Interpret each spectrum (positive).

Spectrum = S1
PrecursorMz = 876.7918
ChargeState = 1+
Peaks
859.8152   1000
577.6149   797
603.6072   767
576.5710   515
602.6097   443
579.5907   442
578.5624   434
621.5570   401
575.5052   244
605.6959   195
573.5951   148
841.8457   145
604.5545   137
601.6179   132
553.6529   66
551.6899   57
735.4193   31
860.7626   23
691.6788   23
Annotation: No confident match or formula. RT = 4247 s

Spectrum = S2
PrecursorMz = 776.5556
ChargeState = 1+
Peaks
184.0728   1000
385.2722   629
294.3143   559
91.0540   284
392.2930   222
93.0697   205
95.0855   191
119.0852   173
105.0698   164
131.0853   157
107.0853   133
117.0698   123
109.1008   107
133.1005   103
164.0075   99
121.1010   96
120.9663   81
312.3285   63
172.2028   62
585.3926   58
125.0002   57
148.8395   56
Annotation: The ion is C45H79NO7P+. Likely class: Glycerophospholipids. Confidence 1.00. RT = 4255 s.
Peak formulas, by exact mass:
- 91.0540: C7H7+
- 93.0697: C7H9+
- 95.0855: C7H11+
- 105.0698: C8H9+
- 107.0853: C8H11+
- 109.1008: C8H13+
- 117.0698: C9H9+
- 119.0852: C9H11+
- 121.1010: C9H13+
- 125.0002: C2H6O4P+
- 131.0853: C10H11+
- 133.1005: C10H13+
- 184.0728: C5H15NO4P+
- 294.3143: C20H40N+
- 585.3926: C32H58O7P+

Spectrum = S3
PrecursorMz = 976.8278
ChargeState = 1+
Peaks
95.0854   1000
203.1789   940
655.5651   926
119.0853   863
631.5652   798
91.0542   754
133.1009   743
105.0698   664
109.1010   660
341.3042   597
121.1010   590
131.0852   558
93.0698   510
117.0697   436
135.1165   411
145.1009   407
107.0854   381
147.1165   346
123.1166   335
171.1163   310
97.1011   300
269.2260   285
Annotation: triacylglycerol; TG 60:8; C63H106O6; [M+NH4]+. RT = 4272 s.
Peak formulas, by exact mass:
- 91.0542: C7H7+
- 93.0698: C7H9+
- 95.0854: C7H11+
- 97.1011: C7H13+
- 105.0698: C8H9+
- 107.0854: C8H11+
- 109.1010: C8H13+
- 117.0697: C9H9+
- 119.0853: C9H11+
- 121.1010: C9H13+
- 123.1166: C9H15+
- 131.0852: C10H11+
- 133.1009: C10H13+
- 135.1165: C10H15+
- 145.1009: C11H13+
- 147.1165: C11H15+
- 171.1163: C13H15+
- 203.1789: C15H23+
- 269.2260: C20H29+
- 341.3042: C21H41O3+
- 631.5652: C41H75O4+
- 655.5651: C43H75O4+

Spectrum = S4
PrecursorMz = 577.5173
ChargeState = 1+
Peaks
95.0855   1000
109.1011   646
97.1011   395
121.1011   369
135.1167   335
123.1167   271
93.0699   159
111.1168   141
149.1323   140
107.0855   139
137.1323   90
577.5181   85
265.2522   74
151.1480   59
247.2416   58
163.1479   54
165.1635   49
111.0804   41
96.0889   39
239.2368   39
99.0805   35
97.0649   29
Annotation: The ion is C37H69O4+. Likely class: Glycerolipids. Confidence 1.00. RT = 4287 s.
Peak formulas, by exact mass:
- 93.0699: C7H9+
- 95.0855: C7H11+
- 97.1011: C7H13+
- 107.0855: C8H11+
- 109.1011: C8H13+
- 111.0804: C7H11O+
- 111.1168: C8H15+
- 121.1011: C9H13+
- 123.1167: C9H15+
- 135.1167: C10H15+
- 137.1323: C10H17+
- 149.1323: C11H17+
- 151.1480: C11H19+
- 163.1479: C12H19+
- 165.1635: C12H21+
- 247.2416: C18H31+
- 265.2522: C18H33O+
- 577.5181: C37H69O4+ (precursor)

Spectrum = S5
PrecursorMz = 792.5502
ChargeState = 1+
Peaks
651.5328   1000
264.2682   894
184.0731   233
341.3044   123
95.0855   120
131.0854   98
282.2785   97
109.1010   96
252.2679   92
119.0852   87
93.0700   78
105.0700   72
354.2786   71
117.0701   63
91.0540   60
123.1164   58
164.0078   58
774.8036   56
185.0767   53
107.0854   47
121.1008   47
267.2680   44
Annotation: The ion is C45H79NO8P+. Likely class: Glycerophospholipids. Confidence 1.00. RT = 4294 s.
Peak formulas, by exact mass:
- 91.0540: C7H7+
- 93.0700: C7H9+
- 95.0855: C7H11+
- 105.0700: C8H9+
- 107.0854: C8H11+
- 109.1010: C8H13+
- 117.0701: C9H9+
- 119.0852: C9H11+
- 121.1008: C9H13+
- 123.1164: C9H15+
- 131.0854: C10H11+
- 184.0731: C5H15NO4P+
- 252.2679: C17H34N+
- 264.2682: C18H34N+
- 267.2680: C18H35O+
- 282.2785: C18H36NO+
- 341.3044: C21H41O3+
- 354.2786: C24H36NO+
- 651.5328: C43H71O4+

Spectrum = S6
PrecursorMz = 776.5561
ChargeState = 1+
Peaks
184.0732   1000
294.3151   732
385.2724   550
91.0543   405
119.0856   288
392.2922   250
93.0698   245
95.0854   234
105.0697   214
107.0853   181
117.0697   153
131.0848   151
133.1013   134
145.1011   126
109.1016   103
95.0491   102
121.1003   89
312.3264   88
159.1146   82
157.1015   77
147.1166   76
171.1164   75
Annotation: The ion is C45H79NO7P+. Likely class: Glycerophospholipids. Confidence 1.00. RT = 4320 s.
Peak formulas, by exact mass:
- 91.0543: C7H7+
- 93.0698: C7H9+
- 95.0491: C6H7O+
- 95.0854: C7H11+
- 105.0697: C8H9+
- 107.0853: C8H11+
- 109.1016: C8H13+
- 117.0697: C9H9+
- 119.0856: C9H11+
- 121.1003: C9H13+
- 131.0848: C10H11+
- 133.1013: C10H13+
- 145.1011: C11H13+
- 147.1166: C11H15+
- 157.1015: C12H13+
- 171.1164: C13H15+
- 184.0732: C5H15NO4P+
- 294.3151: C20H40N+
- 312.3264: C20H42NO+
- 392.2922: C20H43NO4P+

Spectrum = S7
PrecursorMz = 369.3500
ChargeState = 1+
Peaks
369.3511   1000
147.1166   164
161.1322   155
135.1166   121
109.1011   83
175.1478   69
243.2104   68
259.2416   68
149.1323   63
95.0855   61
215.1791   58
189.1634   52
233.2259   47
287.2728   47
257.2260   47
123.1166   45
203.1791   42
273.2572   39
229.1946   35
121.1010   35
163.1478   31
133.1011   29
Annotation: The ion is C27H45+. Likely class: Steroids and steroid derivatives. Confidence 1.00. RT = 4323 s.
Peak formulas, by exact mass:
- 95.0855: C7H11+
- 109.1011: C8H13+
- 121.1010: C9H13+
- 123.1166: C9H15+
- 133.1011: C10H13+
- 135.1166: C10H15+
- 147.1166: C11H15+
- 149.1323: C11H17+
- 161.1322: C12H17+
- 163.1478: C12H19+
- 175.1478: C13H19+
- 189.1634: C14H21+
- 203.1791: C15H23+
- 215.1791: C16H23+
- 229.1946: C17H25+
- 233.2259: C17H29+
- 243.2104: C18H27+
- 257.2260: C19H29+
- 259.2416: C19H31+
- 273.2572: C20H33+
- 287.2728: C21H35+
- 369.3511: C27H45+ (precursor)

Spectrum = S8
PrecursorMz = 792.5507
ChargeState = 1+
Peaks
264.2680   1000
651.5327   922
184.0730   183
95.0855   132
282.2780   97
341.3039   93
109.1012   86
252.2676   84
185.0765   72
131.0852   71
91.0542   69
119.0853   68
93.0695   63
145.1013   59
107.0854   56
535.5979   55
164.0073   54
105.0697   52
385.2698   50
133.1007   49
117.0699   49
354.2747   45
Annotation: The ion is C45H79NO8P+. Confidence 1.00. RT = 4358 s.
Peak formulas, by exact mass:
- 91.0542: C7H7+
- 93.0695: C7H9+
- 95.0855: C7H11+
- 105.0697: C8H9+
- 107.0854: C8H11+
- 109.1012: C8H13+
- 117.0699: C9H9+
- 119.0853: C9H11+
- 131.0852: C10H11+
- 133.1007: C10H13+
- 145.1013: C11H13+
- 184.0730: C5H15NO4P+
- 252.2676: C17H34N+
- 264.2680: C18H34N+
- 282.2780: C18H36NO+
- 341.3039: C21H41O3+
- 354.2747: C17H41NO4P+
- 385.2698: C18H42O6P+
- 651.5327: C43H71O4+

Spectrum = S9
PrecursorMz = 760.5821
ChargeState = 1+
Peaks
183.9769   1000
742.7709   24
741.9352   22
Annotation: The ion is C42H83NO8P+. Likely class: Glycerophospholipids. Confidence 0.96. RT = 4366 s

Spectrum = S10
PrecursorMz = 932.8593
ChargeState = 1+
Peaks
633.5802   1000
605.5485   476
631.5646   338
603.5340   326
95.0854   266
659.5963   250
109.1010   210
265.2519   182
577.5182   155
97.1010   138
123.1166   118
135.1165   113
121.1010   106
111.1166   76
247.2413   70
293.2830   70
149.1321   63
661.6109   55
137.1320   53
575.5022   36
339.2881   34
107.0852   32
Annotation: Lipid: TG 56:2 (C59H110O6, [M+NH4]+). RT = 4372 s.
Peak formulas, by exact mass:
- 95.0854: C7H11+
- 97.1010: C7H13+
- 109.1010: C8H13+
- 111.1166: C8H15+
- 121.1010: C9H13+
- 123.1166: C9H15+
- 135.1165: C10H15+
- 137.1320: C10H17+
- 149.1321: C11H17+
- 247.2413: C18H31+
- 265.2519: C18H33O+
- 293.2830: C20H37O+
- 577.5182: C37H69O4+
- 603.5340: C39H71O4+
- 605.5485: C39H73O4+
- 631.5646: C41H75O4+
- 633.5802: C41H77O4+
- 659.5963: C43H79O4+
- 661.6109: C43H81O4+

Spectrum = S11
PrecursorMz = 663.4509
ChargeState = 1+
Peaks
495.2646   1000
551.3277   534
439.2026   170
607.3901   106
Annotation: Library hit: Tris(2,4-di-tert-butylphenyl)phosphate; C42H63O4P; [M+H]+; CC(C)(C)c1ccc(OP(=O)(Oc2ccc(C(C)(C)C)cc2C(C)(C)C)Oc2ccc(C(C)(C)C)cc2C(C)(C)C)c(C(C)(C)C)c1. A positional isomer or stereoisomer could give the same spectrum. RT = 4374 s.
Peak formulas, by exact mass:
- 439.2026: C26H32O4P+
- 495.2646: C30H40O4P+
- 551.3277: C34H48O4P+
- 607.3901: C38H56O4P+

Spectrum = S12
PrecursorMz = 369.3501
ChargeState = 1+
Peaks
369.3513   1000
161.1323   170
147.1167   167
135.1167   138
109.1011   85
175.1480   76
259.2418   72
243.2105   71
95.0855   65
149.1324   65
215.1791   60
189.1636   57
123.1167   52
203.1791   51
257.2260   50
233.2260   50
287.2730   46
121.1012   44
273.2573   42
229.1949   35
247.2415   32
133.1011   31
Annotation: The ion is C27H45+. Likely class: Steroids and steroid derivatives. Confidence 1.00. RT = 4387 s.
Peak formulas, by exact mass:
- 95.0855: C7H11+
- 109.1011: C8H13+
- 121.1012: C9H13+
- 123.1167: C9H15+
- 133.1011: C10H13+
- 135.1167: C10H15+
- 147.1167: C11H15+
- 149.1324: C11H17+
- 161.1323: C12H17+
- 175.1480: C13H19+
- 189.1636: C14H21+
- 203.1791: C15H23+
- 215.1791: C16H23+
- 229.1949: C17H25+
- 233.2260: C17H29+
- 243.2105: C18H27+
- 247.2415: C18H31+
- 257.2260: C19H29+
- 259.2418: C19H31+
- 273.2573: C20H33+
- 287.2730: C21H35+
- 369.3513: C27H45+ (precursor)

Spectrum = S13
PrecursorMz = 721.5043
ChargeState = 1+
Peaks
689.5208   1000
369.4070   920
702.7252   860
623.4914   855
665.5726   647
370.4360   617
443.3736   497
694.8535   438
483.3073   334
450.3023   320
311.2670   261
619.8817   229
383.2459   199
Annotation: No confident match or formula. RT = 4399 s

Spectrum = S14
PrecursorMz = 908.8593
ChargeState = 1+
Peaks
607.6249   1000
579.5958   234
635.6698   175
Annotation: The ion is C57H114NO6+. Likely class: Glycerolipids. Confidence 1.00. RT = 4405 s.
Peak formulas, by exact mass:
- 635.6698: C43H87O2+

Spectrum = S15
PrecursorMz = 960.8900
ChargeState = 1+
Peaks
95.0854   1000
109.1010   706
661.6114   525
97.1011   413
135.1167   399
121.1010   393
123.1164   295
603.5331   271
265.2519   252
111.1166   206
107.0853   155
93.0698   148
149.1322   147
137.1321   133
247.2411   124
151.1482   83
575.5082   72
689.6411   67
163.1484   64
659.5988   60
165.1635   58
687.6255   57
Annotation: Lipid: TG 58:2 (C61H114O6, [M+NH4]+). Only the total of carbons and double bonds is known. RT = 4411 s.
Peak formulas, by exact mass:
- 93.0698: C7H9+
- 95.0854: C7H11+
- 97.1011: C7H13+
- 107.0853: C8H11+
- 109.1010: C8H13+
- 111.1166: C8H15+
- 121.1010: C9H13+
- 123.1164: C9H15+
- 135.1167: C10H15+
- 137.1321: C10H17+
- 149.1322: C11H17+
- 151.1482: C11H19+
- 163.1484: C12H19+
- 165.1635: C12H21+
- 247.2411: C18H31+
- 265.2519: C18H33O+
- 603.5331: C39H71O4+
- 659.5988: C43H79O4+
- 661.6114: C43H81O4+
- 687.6255: C45H83O4+
- 689.6411: C45H85O4+

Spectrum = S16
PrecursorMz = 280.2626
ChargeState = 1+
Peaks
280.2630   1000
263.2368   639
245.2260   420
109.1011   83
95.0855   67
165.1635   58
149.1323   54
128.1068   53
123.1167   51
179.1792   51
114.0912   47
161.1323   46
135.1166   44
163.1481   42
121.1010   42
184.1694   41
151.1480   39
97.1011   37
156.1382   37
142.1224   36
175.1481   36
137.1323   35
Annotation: The ion is C18H34NO+. Likely class: Fatty Acyls. Confidence 1.00. RT = 4419 s.
Peak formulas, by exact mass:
- 95.0855: C7H11+
- 97.1011: C7H13+
- 109.1011: C8H13+
- 114.0912: C6H12NO+
- 121.1010: C9H13+
- 123.1167: C9H15+
- 128.1068: C7H14NO+
- 135.1166: C10H15+
- 137.1323: C10H17+
- 142.1224: C8H16NO+
- 149.1323: C11H17+
- 151.1480: C11H19+
- 156.1382: C9H18NO+
- 163.1481: C12H19+
- 165.1635: C12H21+
- 179.1792: C13H23+
- 184.1694: C11H22NO+
- 245.2260: C18H29+
- 263.2368: C18H31O+
- 280.2630: C18H34NO+ (precursor)

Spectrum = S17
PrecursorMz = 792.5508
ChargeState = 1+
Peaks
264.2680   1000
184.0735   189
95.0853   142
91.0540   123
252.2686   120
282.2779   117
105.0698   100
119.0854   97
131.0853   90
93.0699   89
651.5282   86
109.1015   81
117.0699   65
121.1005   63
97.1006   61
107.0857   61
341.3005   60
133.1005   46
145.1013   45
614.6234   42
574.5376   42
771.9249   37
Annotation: The ion is C45H79NO8P+. Likely class: Glycerophospholipids. Confidence 1.00. RT = 4429 s.
Peak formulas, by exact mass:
- 91.0540: C7H7+
- 93.0699: C7H9+
- 95.0853: C7H11+
- 97.1006: C7H13+
- 105.0698: C8H9+
- 107.0857: C8H11+
- 109.1015: C8H13+
- 117.0699: C9H9+
- 119.0854: C9H11+
- 121.1005: C9H13+
- 131.0853: C10H11+
- 133.1005: C10H13+
- 145.1013: C11H13+
- 184.0735: C5H15NO4P+
- 252.2686: C17H34N+
- 264.2680: C18H34N+
- 282.2779: C18H36NO+
- 574.5376: C34H72NO5+

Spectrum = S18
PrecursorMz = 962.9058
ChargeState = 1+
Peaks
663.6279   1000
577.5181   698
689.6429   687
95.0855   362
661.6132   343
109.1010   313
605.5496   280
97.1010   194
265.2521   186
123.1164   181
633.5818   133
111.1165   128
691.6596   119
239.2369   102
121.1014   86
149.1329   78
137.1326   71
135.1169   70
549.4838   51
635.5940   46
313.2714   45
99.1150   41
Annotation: triacylglycerol; TG 58:1; C61H116O6; [M+NH4]+. Sum composition; the individual chains are not resolved. RT = 4445 s.
Peak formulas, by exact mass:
- 95.0855: C7H11+
- 97.1010: C7H13+
- 109.1010: C8H13+
- 111.1165: C8H15+
- 121.1014: C9H13+
- 123.1164: C9H15+
- 135.1169: C10H15+
- 137.1326: C10H17+
- 149.1329: C11H17+
- 239.2369: C16H31O+
- 265.2521: C18H33O+
- 577.5181: C37H69O4+
- 605.5496: C39H73O4+
- 633.5818: C41H77O4+
- 635.5940: C41H79O4+
- 661.6132: C43H81O4+
- 663.6279: C43H83O4+
- 689.6429: C45H85O4+
- 691.6596: C45H87O4+

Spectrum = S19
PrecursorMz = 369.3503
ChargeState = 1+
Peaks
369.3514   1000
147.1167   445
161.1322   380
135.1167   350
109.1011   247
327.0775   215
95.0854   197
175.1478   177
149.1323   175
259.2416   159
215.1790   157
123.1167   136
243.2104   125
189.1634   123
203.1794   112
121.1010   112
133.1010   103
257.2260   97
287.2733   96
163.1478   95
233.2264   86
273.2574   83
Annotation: The ion is C27H45+. Likely class: Steroids and steroid derivatives. Confidence 1.00. RT = 4451 s.
Peak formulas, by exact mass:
- 95.0854: C7H11+
- 109.1011: C8H13+
- 121.1010: C9H13+
- 123.1167: C9H15+
- 133.1010: C10H13+
- 135.1167: C10H15+
- 147.1167: C11H15+
- 149.1323: C11H17+
- 161.1322: C12H17+
- 163.1478: C12H19+
- 175.1478: C13H19+
- 189.1634: C14H21+
- 203.1794: C15H23+
- 215.1790: C16H23+
- 233.2264: C17H29+
- 243.2104: C18H27+
- 257.2260: C19H29+
- 259.2416: C19H31+
- 273.2574: C20H33+
- 287.2733: C21H35+
- 369.3514: C27H45+ (precursor)

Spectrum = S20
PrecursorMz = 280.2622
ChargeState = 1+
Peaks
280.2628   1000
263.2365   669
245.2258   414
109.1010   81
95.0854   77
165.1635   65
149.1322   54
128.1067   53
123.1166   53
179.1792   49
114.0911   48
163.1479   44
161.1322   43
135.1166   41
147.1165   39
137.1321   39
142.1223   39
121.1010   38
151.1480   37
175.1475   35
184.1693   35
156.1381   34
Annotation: The ion is C18H34NO+. Likely class: Fatty Acyls. Confidence 1.00. RT = 4483 s.
Peak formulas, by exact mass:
- 95.0854: C7H11+
- 109.1010: C8H13+
- 114.0911: C6H12NO+
- 121.1010: C9H13+
- 123.1166: C9H15+
- 128.1067: C7H14NO+
- 135.1166: C10H15+
- 137.1321: C10H17+
- 142.1223: C8H16NO+
- 147.1165: C11H15+
- 149.1322: C11H17+
- 151.1480: C11H19+
- 156.1381: C9H18NO+
- 163.1479: C12H19+
- 165.1635: C12H21+
- 179.1792: C13H23+
- 184.1693: C11H22NO+
- 245.2258: C18H29+
- 263.2365: C18H31O+
- 280.2628: C18H34NO+ (precursor)

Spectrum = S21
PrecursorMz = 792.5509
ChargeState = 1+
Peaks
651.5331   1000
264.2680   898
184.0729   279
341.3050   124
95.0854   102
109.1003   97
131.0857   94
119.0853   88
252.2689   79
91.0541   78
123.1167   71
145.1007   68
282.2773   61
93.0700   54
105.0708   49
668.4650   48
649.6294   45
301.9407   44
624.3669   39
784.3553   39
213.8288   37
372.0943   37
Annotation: The ion is C45H79NO8P+. Likely class: Glycerophospholipids. Confidence 1.00. RT = 4489 s.
Peak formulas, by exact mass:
- 91.0541: C7H7+
- 93.0700: C7H9+
- 95.0854: C7H11+
- 109.1003: C8H13+
- 119.0853: C9H11+
- 123.1167: C9H15+
- 131.0857: C10H11+
- 145.1007: C11H13+
- 184.0729: C5H15NO4P+
- 252.2689: C17H34N+
- 264.2680: C18H34N+
- 341.3050: C21H41O3+
- 651.5331: C43H71O4+
- 668.4650: C37H67NO7P+

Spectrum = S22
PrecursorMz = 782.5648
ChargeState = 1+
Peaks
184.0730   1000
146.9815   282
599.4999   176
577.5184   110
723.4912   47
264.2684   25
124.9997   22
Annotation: The ion is C42H82NNaO8P+. Confidence 0.97. RT = 4693 s.
Peak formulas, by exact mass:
- 146.9815: C2H5NaO4P+
- 723.4912: C39H73NaO8P+

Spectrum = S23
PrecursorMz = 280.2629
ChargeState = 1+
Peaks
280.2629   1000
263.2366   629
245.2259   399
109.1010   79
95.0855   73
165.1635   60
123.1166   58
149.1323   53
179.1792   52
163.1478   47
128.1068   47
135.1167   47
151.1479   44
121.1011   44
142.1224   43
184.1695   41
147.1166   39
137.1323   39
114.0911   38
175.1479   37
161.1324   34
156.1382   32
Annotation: The ion is C18H34NO+. Likely class: Fatty Acyls. Confidence 1.00. RT = 4746 s.
Peak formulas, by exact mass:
- 95.0855: C7H11+
- 109.1010: C8H13+
- 114.0911: C6H12NO+
- 121.1011: C9H13+
- 123.1166: C9H15+
- 128.1068: C7H14NO+
- 135.1167: C10H15+
- 137.1323: C10H17+
- 142.1224: C8H16NO+
- 147.1166: C11H15+
- 149.1323: C11H17+
- 151.1479: C11H19+
- 156.1382: C9H18NO+
- 163.1478: C12H19+
- 165.1635: C12H21+
- 179.1792: C13H23+
- 184.1695: C11H22NO+
- 245.2259: C18H29+
- 263.2366: C18H31O+
- 280.2629: C18H34NO+ (precursor)

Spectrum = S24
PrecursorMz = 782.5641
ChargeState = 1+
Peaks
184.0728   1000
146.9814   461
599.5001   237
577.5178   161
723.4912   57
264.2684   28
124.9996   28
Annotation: The ion is C42H82NNaO8P+. Likely class: Glycerophospholipids. Confidence 0.97. RT = 4895 s.
Peak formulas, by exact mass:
- 146.9814: C2H5NaO4P+
- 723.4912: C39H73NaO8P+

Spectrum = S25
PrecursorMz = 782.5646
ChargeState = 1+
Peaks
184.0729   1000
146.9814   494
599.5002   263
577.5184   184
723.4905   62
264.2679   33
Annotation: The ion is C42H82NNaO8P+. Likely class: Glycerophospholipids. Confidence 0.97. RT = 4962 s.
Peak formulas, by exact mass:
- 146.9814: C2H5NaO4P+
- 723.4905: C39H73NaO8P+

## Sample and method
Source: Mus musculus
Acquired on: LTQ Orbitrap Velos
Preparation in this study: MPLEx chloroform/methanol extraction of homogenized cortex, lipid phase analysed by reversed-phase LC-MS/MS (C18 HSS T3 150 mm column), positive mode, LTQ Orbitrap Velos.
Run details: extract: MPLEx chloroform/methanol, lipid phase; method: LC-MS/MS lipidomics, positive mode, C18 150 mm; material: brain cortex; time: 2 days; treatment: West Nile virus E218A mutant; strain: C57BL/6J
Data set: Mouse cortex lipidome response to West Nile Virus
